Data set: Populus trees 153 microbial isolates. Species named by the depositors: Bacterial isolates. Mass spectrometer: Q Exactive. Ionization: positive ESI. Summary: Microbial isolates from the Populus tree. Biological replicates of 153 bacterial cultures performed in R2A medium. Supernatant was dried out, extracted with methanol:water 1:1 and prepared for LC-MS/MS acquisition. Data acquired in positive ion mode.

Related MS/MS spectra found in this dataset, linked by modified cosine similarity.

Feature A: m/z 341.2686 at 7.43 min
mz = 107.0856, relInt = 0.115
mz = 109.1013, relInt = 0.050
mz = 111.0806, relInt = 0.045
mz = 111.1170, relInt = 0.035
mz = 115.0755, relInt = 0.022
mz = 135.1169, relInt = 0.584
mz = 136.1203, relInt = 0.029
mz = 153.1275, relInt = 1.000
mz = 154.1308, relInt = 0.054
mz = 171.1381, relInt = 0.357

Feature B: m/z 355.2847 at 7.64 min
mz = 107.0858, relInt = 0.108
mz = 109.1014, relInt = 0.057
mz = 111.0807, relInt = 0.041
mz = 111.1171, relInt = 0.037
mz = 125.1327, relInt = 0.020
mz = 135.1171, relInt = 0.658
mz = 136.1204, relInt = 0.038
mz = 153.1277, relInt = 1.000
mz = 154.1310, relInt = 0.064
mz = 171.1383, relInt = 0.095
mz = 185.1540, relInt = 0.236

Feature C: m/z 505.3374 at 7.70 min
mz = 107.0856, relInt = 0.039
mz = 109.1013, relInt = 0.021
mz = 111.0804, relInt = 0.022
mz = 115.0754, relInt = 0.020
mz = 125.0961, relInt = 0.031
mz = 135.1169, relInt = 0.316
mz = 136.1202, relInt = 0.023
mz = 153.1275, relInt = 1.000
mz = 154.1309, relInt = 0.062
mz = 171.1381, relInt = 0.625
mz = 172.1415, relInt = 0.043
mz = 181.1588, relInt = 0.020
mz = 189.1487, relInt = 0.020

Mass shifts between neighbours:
C = A +C6H12O5 (164.0689)
B = A +CH2 (14.0161)

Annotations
C: [M+H]+, C26H48O9, CCCCCCCC(CC(=O)O)OC(=O)CC(CCCCCCC)OC1OC(C)C(O)C(O)C1O, Rha-C10-C10 [level 2] Isomers are not excluded. (Lipids and lipid-like molecules > Fatty Acyls)
A: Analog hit: FA 13:1 ester of 3-hydroxydecanoic acid | [M+H]+ | delta -42.0470 | -C3H6. Formula C20H36O4, [M+H]+. Suggests C3H6 fewer (shorter chain). The formula is firmer than the structure.
B: Fragment formulas: 185.1540 C11H21O2+, 153.1277 C10H17O+, 135.1171 C10H15+. Ion C21H39O4+, likely [M+H]+ of C21H38O4; structure open. Class: Fatty Acyls. (p = 0.97)
